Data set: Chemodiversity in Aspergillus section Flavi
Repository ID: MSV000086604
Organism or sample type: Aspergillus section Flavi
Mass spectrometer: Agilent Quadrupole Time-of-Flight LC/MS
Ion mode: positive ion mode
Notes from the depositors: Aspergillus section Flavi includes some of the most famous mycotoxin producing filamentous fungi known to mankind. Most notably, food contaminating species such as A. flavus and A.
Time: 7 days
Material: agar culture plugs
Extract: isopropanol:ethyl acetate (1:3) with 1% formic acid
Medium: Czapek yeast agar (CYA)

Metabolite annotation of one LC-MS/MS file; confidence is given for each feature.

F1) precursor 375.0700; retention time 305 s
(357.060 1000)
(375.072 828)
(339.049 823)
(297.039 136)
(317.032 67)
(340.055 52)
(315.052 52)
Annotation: Ion C18H15O9+, likely [M+H]+ of C18H14O9; structure open. Confidence 0.99.
Annotated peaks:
  297.039: C16H9O6+ loss of C2H6O3
  339.049: C18H11O7+ loss of 2 H2O
  357.060: C18H13O8+ loss of H2O
  375.072: C18H15O9+ precursor

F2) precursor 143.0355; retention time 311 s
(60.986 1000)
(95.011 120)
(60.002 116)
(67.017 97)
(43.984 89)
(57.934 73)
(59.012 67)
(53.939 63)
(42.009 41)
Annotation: Unknown.

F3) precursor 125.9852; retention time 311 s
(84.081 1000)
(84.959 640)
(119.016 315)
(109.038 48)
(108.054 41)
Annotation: Not annotated.

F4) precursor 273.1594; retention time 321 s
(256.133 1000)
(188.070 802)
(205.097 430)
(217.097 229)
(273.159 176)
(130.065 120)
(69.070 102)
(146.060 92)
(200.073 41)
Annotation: Ion C16H21N2O2+, likely [M+H]+ of C16H20N2O2; structure open. Likely class: Indoles and derivatives. Confidence 0.96.
Structure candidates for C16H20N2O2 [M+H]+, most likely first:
  CC(C)=CCc1cccc2[nH]cc(CC(N)C(=O)O)c12: 0.10
  R-n-dmat, C=CC(C)(C)n1cc(CC(N)C(=O)O)c2ccccc21: 0.10
  2-amino-3-[1-(3-methylbut-2-enyl)indol-3-yl]propanoic acid, CC(C)=CCn1cc(CC(N)C(=O)O)c2ccccc21: 0.04
  7-(3-methylbut-2-enyl)-tryptophan, CC(C)=CCc1cccc2c(CC(N)C(=O)O)c[nH]c12: 0.04
  CC(C)=CCc1ccc2c(CC(N)C(=O)O)c[nH]c2c1: 0.04
  none of these: 0.68
Annotated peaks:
  69.070: C5H9+
  130.065: C9H8N+
  146.060: C9H8NO+
  188.070: C11H10NO2+ loss of C5H11N
  205.097: C11H13N2O2+ loss of C5H8
  217.097: C12H13N2O2+ loss of C4H8
  256.133: C16H18NO2+ loss of NH3
  273.159: C16H21N2O2+ precursor

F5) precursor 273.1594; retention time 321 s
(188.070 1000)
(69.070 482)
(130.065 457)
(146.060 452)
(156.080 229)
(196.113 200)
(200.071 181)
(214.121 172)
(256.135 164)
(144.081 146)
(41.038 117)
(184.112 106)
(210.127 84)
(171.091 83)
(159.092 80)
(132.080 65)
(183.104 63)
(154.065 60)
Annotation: Ion C16H21N2O2+, likely [M+H]+ of C16H20N2O2; structure open. Confidence 0.86.
Structure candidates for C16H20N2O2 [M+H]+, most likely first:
  2-amino-3-[1-(3-methylbut-2-enyl)indol-3-yl]propanoic acid, CC(C)=CCn1cc(CC(N)C(=O)O)c2ccccc21: 0.05
  CC(C)=CCc1cccc2[nH]cc(CC(N)C(=O)O)c12: 0.04
  7-(3-methylbut-2-enyl)-tryptophan, CC(C)=CCc1cccc2c(CC(N)C(=O)O)c[nH]c12: 0.03
  R-n-dmat, C=CC(C)(C)n1cc(CC(N)C(=O)O)c2ccccc21: 0.03
  none of these: 0.85
Annotated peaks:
  41.038: C3H5+
  69.070: C5H9+
  130.065: C9H8N+
  132.080: C9H10N+
  144.081: C10H10N+
  146.060: C9H8NO+
  154.065: C11H8N+
  156.080: C11H10N+
  159.092: C10H11N2+
  171.091: C11H11N2+
  184.112: C13H14N+ loss of C3H7NO2
  188.070: C11H10NO2+ loss of C5H11N
  196.113: C14H14N+ loss of C2H7NO2
  200.071: C12H10NO2+ loss of C4H11N
  210.127: C15H16N+ loss of CH5NO2
  214.121: C14H16NO+ loss of C2H5NO

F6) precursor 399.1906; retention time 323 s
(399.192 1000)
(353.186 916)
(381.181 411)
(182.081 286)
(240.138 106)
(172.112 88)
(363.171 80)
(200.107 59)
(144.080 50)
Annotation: Ion C22H27N2O5+, likely [M+H]+ of C22H26N2O5; structure open. Confidence 0.97.
Annotated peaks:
  144.080: C10H10N+
  172.112: C12H14N+
  182.081: C9H12NO3+
  200.107: C13H14NO+
  240.138: C16H18NO+
  353.186: C21H25N2O3+ loss of CH2O2
  363.171: C22H23N2O3+ loss of 2 H2O
  381.181: C22H25N2O4+ loss of H2O
  399.192: C22H27N2O5+ precursor

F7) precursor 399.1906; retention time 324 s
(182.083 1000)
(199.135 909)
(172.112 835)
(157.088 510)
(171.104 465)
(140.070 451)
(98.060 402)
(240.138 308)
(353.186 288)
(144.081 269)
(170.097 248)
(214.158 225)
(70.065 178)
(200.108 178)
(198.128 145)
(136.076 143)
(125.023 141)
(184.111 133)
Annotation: Ion C22H27N2O5+, likely [M+H]+ of C22H26N2O5; structure open. Confidence 0.87.
Annotated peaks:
  70.065: C4H8N+
  98.060: C5H8NO+
  125.023: C6H5O3+
  136.076: C8H10NO+
  140.070: C7H10NO2+
  144.081: C10H10N+
  157.088: C11H11N+•
  170.097: C12H12N+
  171.104: C12H13N+•
  172.112: C12H14N+
  182.083: C12H10N2+•
  184.111: C13H14N+
  198.128: C14H16N+
  199.135: C14H17N+•
  200.108: C13H14NO+
  214.158: C15H20N+
  240.138: C16H18NO+
  353.186: C21H25N2O3+ loss of CH2O2

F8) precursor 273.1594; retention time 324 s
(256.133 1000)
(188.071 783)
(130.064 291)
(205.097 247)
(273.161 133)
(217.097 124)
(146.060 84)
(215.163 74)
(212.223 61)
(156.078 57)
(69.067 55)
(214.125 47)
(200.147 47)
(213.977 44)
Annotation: Ion C16H21N2O2+, likely [M+H]+ of C16H20N2O2; structure open. Likely class: Indoles and derivatives. Confidence 0.96.
Structure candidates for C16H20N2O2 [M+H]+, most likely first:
  CC(C)=CCc1cccc2[nH]cc(CC(N)C(=O)O)c12: 0.10
  R-n-dmat, C=CC(C)(C)n1cc(CC(N)C(=O)O)c2ccccc21: 0.10
  2-amino-3-[1-(3-methylbut-2-enyl)indol-3-yl]propanoic acid, CC(C)=CCn1cc(CC(N)C(=O)O)c2ccccc21: 0.04
  7-(3-methylbut-2-enyl)-tryptophan, CC(C)=CCc1cccc2c(CC(N)C(=O)O)c[nH]c12: 0.04
  CC(C)=CCc1ccc2c(CC(N)C(=O)O)c[nH]c2c1: 0.04
  none of these: 0.68
Annotated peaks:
  130.064: C9H8N+
  146.060: C9H8NO+
  188.071: C11H10NO2+ loss of C5H11N
  205.097: C11H13N2O2+ loss of C5H8
  217.097: C12H13N2O2+ loss of C4H8
  256.133: C16H18NO2+ loss of NH3
  273.161: C16H21N2O2+ precursor

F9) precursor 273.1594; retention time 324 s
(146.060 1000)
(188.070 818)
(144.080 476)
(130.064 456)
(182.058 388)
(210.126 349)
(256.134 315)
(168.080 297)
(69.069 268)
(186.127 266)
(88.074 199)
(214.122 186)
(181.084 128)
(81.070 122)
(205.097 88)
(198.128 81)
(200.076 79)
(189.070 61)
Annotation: Ion C16H21N2O2+, likely [M+H]+ of C16H20N2O2; structure open. Confidence 0.99.
Structure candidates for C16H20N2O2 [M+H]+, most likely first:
  CC(C)=CCc1cccc2[nH]cc(CC(N)C(=O)O)c12: 0.33
  7-(3-methylbut-2-enyl)-tryptophan, CC(C)=CCc1cccc2c(CC(N)C(=O)O)c[nH]c12: 0.07
  R-n-dmat, C=CC(C)(C)n1cc(CC(N)C(=O)O)c2ccccc21: 0.06
  2-amino-3-[1-(3-methylbut-2-enyl)indol-3-yl]propanoic acid, CC(C)=CCn1cc(CC(N)C(=O)O)c2ccccc21: 0.06
  CC(C)=CCc1[nH]c2ccccc2c1CC(N)C(=O)O: 0.05
  none of these: 0.43
Annotated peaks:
  69.069: C5H9+
  81.070: C6H9+
  130.064: C9H8N+
  144.080: C10H10N+
  146.060: C9H8NO+
  168.080: C12H10N+
  186.127: C13H16N+ loss of C3H5NO2
  188.070: C11H10NO2+ loss of C5H11N
  198.128: C14H16N+ loss of C2H5NO2
  205.097: C11H13N2O2+ loss of C5H8
  210.126: C15H16N+ loss of CH5NO2
  214.122: C14H16NO+ loss of C2H5NO
  256.134: C16H18NO2+ loss of NH3

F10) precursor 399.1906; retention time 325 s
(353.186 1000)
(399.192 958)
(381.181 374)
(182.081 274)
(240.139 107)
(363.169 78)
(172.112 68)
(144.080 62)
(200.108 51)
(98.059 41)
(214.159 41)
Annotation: Ion C22H27N2O5+, likely [M+H]+ of C22H26N2O5; structure open. Confidence 0.98.
Annotated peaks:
  98.059: C5H8NO+
  144.080: C10H10N+
  172.112: C12H14N+
  182.081: C9H12NO3+
  200.108: C13H14NO+
  214.159: C15H20N+
  240.139: C16H18NO+
  353.186: C21H25N2O3+ loss of CH2O2
  363.169: C22H23N2O3+ loss of 2 H2O
  381.181: C22H25N2O4+ loss of H2O
  399.192: C22H27N2O5+ precursor

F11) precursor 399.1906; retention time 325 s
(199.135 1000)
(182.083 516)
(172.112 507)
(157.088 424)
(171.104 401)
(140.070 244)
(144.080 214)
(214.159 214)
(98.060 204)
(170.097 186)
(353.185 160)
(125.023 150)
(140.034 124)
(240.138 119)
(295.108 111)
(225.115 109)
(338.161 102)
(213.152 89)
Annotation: Ion C22H27N2O5+, likely [M+H]+ of C22H26N2O5; structure open. Confidence 0.87.
Annotated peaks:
  98.060: C5H8NO+
  125.023: C6H5O3+
  140.034: C6H6NO3+
  140.070: C7H10NO2+
  144.080: C10H10N+
  157.088: C11H11N+•
  170.097: C12H12N+
  171.104: C12H13N+•
  172.112: C12H14N+
  182.083: C12H10N2+•
  199.135: C14H17N+•
  214.159: C15H20N+
  225.115: C15H15NO+•
  240.138: C16H18NO+
  295.108: C17H15N2O3+
  338.161: C20H22N2O3+•
  353.185: C21H25N2O3+ loss of CH2O2

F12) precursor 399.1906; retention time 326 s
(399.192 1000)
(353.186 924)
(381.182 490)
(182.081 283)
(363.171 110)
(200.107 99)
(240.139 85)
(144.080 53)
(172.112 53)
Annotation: Ion C22H27N2O5+, likely [M+H]+ of C22H26N2O5; structure open. Confidence 0.97.
Annotated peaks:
  144.080: C10H10N+
  172.112: C12H14N+
  182.081: C9H12NO3+
  200.107: C13H14NO+
  240.139: C16H18NO+
  353.186: C21H25N2O3+ loss of CH2O2
  363.171: C22H23N2O3+ loss of 2 H2O
  381.182: C22H25N2O4+ loss of H2O
  399.192: C22H27N2O5+ precursor

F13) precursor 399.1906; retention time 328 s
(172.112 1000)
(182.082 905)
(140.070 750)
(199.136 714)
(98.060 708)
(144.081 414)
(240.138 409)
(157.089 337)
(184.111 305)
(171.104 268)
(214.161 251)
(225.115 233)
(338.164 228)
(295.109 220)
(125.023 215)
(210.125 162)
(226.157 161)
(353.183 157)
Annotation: Ion C22H27N2O5+, likely [M+H]+ of C22H26N2O5; structure open. Confidence 0.84.
Annotated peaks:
  98.060: C5H8NO+
  125.023: C6H5O3+
  140.070: C7H10NO2+
  144.081: C10H10N+
  157.089: C11H11N+•
  171.104: C12H13N+•
  172.112: C12H14N+
  182.082: C9H12NO3+
  184.111: C13H14N+
  199.136: C14H17N+•
  210.125: C12H18O3+•
  225.115: C15H15NO+•
  226.157: C16H20N+
  240.138: C16H18NO+
  353.183: C21H25N2O3+ loss of CH2O2

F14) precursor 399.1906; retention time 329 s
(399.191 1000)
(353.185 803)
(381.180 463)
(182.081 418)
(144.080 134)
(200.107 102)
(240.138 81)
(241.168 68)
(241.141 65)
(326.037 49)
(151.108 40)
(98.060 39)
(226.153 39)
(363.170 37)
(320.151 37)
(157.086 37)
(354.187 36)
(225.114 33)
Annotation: Ion C22H27N2O5+, likely [M+H]+ of C22H26N2O5; structure open. Confidence 0.94.
Annotated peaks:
  98.060: C5H8NO+
  144.080: C10H10N+
  151.108: C5H15N2O3+
  157.086: C8H13O3+
  182.081: C9H12NO3+
  200.107: C13H14NO+
  240.138: C16H18NO+
  241.168: C16H21N2+
  353.185: C21H25N2O3+ loss of CH2O2
  363.170: C22H23N2O3+ loss of 2 H2O
  381.180: C22H25N2O4+ loss of H2O
  399.191: C22H27N2O5+ precursor

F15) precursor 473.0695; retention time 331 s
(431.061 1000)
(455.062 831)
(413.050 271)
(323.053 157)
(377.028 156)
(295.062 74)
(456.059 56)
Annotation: No annotation.

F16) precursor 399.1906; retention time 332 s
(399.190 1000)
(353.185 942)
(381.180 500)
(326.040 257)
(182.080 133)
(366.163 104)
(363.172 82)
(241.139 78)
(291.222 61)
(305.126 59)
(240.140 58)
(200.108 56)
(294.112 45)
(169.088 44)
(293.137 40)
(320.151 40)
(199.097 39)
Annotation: Ion C22H27N2O5+, likely [M+H]+ of C22H26N2O5; structure open. Confidence 0.93.
Annotated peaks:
  182.080: C9H12NO3+
  199.097: C10H15O4+
  200.108: C13H14NO+
  293.137: C16H21O5+
  294.112: C18H16NO3+
  305.126: C19H17N2O2+ loss of C3H10O3
  353.185: C21H25N2O3+ loss of CH2O2
  381.180: C22H25N2O4+ loss of H2O
  399.190: C22H27N2O5+ precursor

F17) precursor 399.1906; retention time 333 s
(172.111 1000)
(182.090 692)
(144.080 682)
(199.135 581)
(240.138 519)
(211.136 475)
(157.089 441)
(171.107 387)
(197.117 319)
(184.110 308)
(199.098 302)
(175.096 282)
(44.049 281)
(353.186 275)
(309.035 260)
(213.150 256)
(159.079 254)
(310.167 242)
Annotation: Ion C22H27N2O5+, likely [M+H]+ of C22H26N2O5; structure open. Confidence 0.76.
Annotated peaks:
  44.049: C2H6N+
  144.080: C10H10N+
  157.089: C11H11N+•
  159.079: C11H11O+
  172.111: C12H14N+
  175.096: C8H15O4+
  197.117: C11H17O3+
  199.098: C13H13NO+•
  199.135: C14H17N+•
  211.136: C15H17N+•
  213.150: C15H19N+•
  240.138: C16H18NO+
  310.167: C19H22N2O2+•
  353.186: C21H25N2O3+ loss of CH2O2

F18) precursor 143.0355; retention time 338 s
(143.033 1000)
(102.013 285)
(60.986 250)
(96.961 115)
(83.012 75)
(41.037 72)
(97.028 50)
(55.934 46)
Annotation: No confident match or formula.

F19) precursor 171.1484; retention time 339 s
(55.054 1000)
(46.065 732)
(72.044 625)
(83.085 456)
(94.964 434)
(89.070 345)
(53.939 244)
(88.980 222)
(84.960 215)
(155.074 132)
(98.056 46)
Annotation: 3-Cyclohexyl-1,1-dimethylurea, CN(C)C(=O)NC1CCCCC1 or a close isomer (C9H18N2O, [M+H]+). Likely class: Organic carbonic acids and derivatives. Confidence 0.92.
Structure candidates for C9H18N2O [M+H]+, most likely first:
  3-Cyclohexyl-1,1-dimethylurea, CN(C)C(=O)NC1CCCCC1: 0.44
  none of these: 0.56
Annotated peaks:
  46.065: C2H8N+
  55.054: C4H7+
  72.044: C3H6NO+ loss of C6H13N
  83.085: C6H11+ loss of C3H8N2O
  89.070: C3H9N2O+ loss of C6H10

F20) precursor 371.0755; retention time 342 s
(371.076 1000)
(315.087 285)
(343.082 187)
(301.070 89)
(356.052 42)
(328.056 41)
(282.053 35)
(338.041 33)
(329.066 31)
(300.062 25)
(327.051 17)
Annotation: Ion C19H15O8+, likely [M+H]+ of C19H14O8; structure open. Confidence 0.96.
Structure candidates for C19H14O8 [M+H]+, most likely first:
  COc1ccc(O)c2c(=O)c3c(OC)cc4c(c3oc12)C1(O)C=COC1O4 (in silico): 0.13
  COc1cc(O)c2c(=O)c3c(OC)cc4c(c3oc2c1)C1(O)C=COC1O4 (in silico): 0.04
  Stemonone, COc1cc(O)c2c(=O)c3c(oc2c1)c(=O)oc1cc(OC)c(OC)cc13: 0.03
  none of these: 0.80
Annotated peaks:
  282.053: C16H10O5+•
  301.070: C16H13O6+ loss of C3H2O2
  315.087: C17H15O6+ loss of C2O2
  327.051: C17H11O7+ loss of C2H4O
  328.056: C17H12O7+•
  329.066: C17H13O7+ loss of C2H2O
  338.041: C18H10O7+•
  343.082: C18H15O7+ loss of CO
  356.052: C18H12O8+•
  371.076: C19H15O8+ precursor

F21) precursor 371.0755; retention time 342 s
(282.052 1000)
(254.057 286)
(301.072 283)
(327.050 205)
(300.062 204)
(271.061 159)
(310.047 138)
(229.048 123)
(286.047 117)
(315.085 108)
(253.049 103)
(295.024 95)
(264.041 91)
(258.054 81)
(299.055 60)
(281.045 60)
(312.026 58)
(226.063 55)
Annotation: Ion C19H15O8+, likely [M+H]+ of C19H14O8; structure open. Confidence 0.97.
Annotated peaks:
  229.048: C13H9O4+
  253.049: C15H9O4+
  254.057: C15H10O4+•
  271.061: C15H11O5+
  281.045: C16H9O5+ loss of C3H6O3
  282.052: C16H10O5+•
  286.047: C15H10O6+•
  299.055: C16H11O6+ loss of C3H4O2
  300.062: C16H12O6+•
  301.072: C16H13O6+ loss of C3H2O2
  310.047: C17H10O6+•
  315.085: C17H15O6+ loss of C2O2
  327.050: C17H11O7+ loss of C2H4O

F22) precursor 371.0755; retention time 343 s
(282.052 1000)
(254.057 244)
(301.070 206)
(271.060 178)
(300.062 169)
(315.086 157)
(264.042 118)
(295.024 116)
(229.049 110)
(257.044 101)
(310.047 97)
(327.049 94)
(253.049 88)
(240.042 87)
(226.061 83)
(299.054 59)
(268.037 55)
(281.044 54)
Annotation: Ion C19H15O8+, likely [M+H]+ of C19H14O8; structure open. Confidence 1.00.
Annotated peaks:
  229.049: C13H9O4+
  253.049: C15H9O4+
  254.057: C15H10O4+•
  257.044: C14H9O5+
  271.060: C15H11O5+
  281.044: C16H9O5+ loss of C3H6O3
  282.052: C16H10O5+•
  299.054: C16H11O6+ loss of C3H4O2
  300.062: C16H12O6+•
  301.070: C16H13O6+ loss of C3H2O2
  315.086: C17H15O6+ loss of C2O2
  327.049: C17H11O7+ loss of C2H4O

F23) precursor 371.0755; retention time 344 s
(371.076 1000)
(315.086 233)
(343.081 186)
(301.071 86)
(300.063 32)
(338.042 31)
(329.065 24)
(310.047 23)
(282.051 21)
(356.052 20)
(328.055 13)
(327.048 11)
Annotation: Ion C19H15O8+, likely [M+H]+ of C19H14O8; structure open. Confidence 0.97.
Structure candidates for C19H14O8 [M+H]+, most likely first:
  COc1ccc(O)c2c(=O)c3c(OC)cc4c(c3oc12)C1(O)C=COC1O4 (in silico): 0.13
  COc1cc(O)c2c(=O)c3c(OC)cc4c(c3oc2c1)C1(O)C=COC1O4 (in silico): 0.04
  Stemonone, COc1cc(O)c2c(=O)c3c(oc2c1)c(=O)oc1cc(OC)c(OC)cc13: 0.03
  none of these: 0.80
Annotated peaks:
  300.063: C16H12O6+•
  301.071: C16H13O6+ loss of C3H2O2
  315.086: C17H15O6+ loss of C2O2
  327.048: C17H11O7+ loss of C2H4O
  329.065: C17H13O7+ loss of C2H2O
  338.042: C18H10O7+•
  343.081: C18H15O7+ loss of CO
  371.076: C19H15O8+ precursor

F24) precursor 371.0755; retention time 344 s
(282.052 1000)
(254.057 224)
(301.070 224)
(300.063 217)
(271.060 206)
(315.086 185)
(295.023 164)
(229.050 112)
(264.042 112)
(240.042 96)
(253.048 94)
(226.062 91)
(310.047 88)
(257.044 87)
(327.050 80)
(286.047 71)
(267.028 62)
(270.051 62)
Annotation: Ion C19H15O8+, likely [M+H]+ of C19H14O8; structure open. Confidence 1.00.
Annotated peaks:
  229.050: C13H9O4+
  253.048: C15H9O4+
  254.057: C15H10O4+•
  257.044: C14H9O5+
  271.060: C15H11O5+
  282.052: C16H10O5+•
  300.063: C16H12O6+•
  301.070: C16H13O6+ loss of C3H2O2
  315.086: C17H15O6+ loss of C2O2
  327.050: C17H11O7+ loss of C2H4O

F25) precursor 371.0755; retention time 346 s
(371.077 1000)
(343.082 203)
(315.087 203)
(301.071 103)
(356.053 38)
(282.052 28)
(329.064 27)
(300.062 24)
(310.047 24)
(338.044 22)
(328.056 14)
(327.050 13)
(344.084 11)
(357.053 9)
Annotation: Ion C19H15O8+, likely [M+H]+ of C19H14O8; structure open. Confidence 0.97.
Structure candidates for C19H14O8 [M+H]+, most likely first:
  COc1ccc(O)c2c(=O)c3c(OC)cc4c(c3oc12)C1(O)C=COC1O4 (in silico): 0.13
  COc1cc(O)c2c(=O)c3c(OC)cc4c(c3oc2c1)C1(O)C=COC1O4 (in silico): 0.04
  Stemonone, COc1cc(O)c2c(=O)c3c(oc2c1)c(=O)oc1cc(OC)c(OC)cc13: 0.03
  none of these: 0.80
Annotated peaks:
  282.052: C16H10O5+•
  300.062: C16H12O6+•
  301.071: C16H13O6+ loss of C3H2O2
  310.047: C17H10O6+•
  315.087: C17H15O6+ loss of C2O2
  327.050: C17H11O7+ loss of C2H4O
  329.064: C17H13O7+ loss of C2H2O
  343.082: C18H15O7+ loss of CO
  356.053: C18H12O8+•
  371.077: C19H15O8+ precursor

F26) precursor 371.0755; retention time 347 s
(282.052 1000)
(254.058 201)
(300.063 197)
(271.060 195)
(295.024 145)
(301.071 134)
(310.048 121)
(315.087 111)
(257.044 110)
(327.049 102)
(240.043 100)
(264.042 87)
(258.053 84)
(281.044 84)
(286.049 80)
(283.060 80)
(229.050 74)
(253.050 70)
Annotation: Ion C19H15O8+, likely [M+H]+ of C19H14O8; structure open. Confidence 0.99.
Annotated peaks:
  229.050: C13H9O4+
  253.050: C15H9O4+
  254.058: C15H10O4+•
  257.044: C14H9O5+
  271.060: C15H11O5+
  281.044: C16H9O5+ loss of C3H6O3
  282.052: C16H10O5+•
  283.060: C16H11O5+ loss of C3H4O3
  300.063: C16H12O6+•
  301.071: C16H13O6+ loss of C3H2O2
  310.048: C17H10O6+•
  315.087: C17H15O6+ loss of C2O2
  327.049: C17H11O7+ loss of C2H4O

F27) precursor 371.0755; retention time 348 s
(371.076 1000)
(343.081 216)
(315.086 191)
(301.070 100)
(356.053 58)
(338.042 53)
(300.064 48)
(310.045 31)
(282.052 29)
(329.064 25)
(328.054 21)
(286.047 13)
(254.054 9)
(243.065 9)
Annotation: Ion formula C19H15O8+; adduct and structure open. Confidence 1.00.
Annotated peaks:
  243.065: C14H11O4+
  282.052: C16H10O5+•
  300.064: C16H12O6+•
  301.070: C16H13O6+ loss of C3H2O2
  310.045: C17H10O6+•
  315.086: C17H15O6+ loss of C2O2
  329.064: C17H13O7+ loss of C2H2O
  338.042: C18H10O7+•
  343.081: C18H15O7+ loss of CO
  356.053: C18H12O8+•
  371.076: C19H15O8+ precursor

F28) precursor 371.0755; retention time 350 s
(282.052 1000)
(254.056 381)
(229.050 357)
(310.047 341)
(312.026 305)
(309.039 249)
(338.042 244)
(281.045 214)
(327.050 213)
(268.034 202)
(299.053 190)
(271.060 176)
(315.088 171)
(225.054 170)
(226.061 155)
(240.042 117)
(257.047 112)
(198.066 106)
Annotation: Ion C19H15O8+, likely [M+H]+ of C19H14O8; structure open. Confidence 0.96.
Annotated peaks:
  198.066: C13H10O2+•
  225.054: C14H9O3+
  226.061: C14H10O3+•
  229.050: C13H9O4+
  240.042: C14H8O4+•
  254.056: C15H10O4+•
  268.034: C15H8O5+•
  271.060: C15H11O5+
  281.045: C16H9O5+ loss of C3H6O3
  282.052: C16H10O5+•
  299.053: C16H11O6+ loss of C3H4O2
  309.039: C17H9O6+ loss of C2H6O2
  310.047: C17H10O6+•
  327.050: C17H11O7+ loss of C2H4O
  338.042: C18H10O7+•

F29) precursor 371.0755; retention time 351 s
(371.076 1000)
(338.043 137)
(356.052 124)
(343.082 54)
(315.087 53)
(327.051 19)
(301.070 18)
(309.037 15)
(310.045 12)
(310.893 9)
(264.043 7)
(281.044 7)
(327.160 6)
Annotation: Ion C19H15O8+, likely [M+H]+ of C19H14O8; structure open. Confidence 0.96.
Annotated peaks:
  281.044: C16H9O5+ loss of C3H6O3
  301.070: C16H13O6+ loss of C3H2O2
  309.037: C17H9O6+ loss of C2H6O2
  315.087: C17H15O6+ loss of C2O2
  327.051: C17H11O7+ loss of C2H4O
  338.043: C18H10O7+•
  343.082: C18H15O7+ loss of CO
  356.052: C18H12O8+•
  371.076: C19H15O8+ precursor
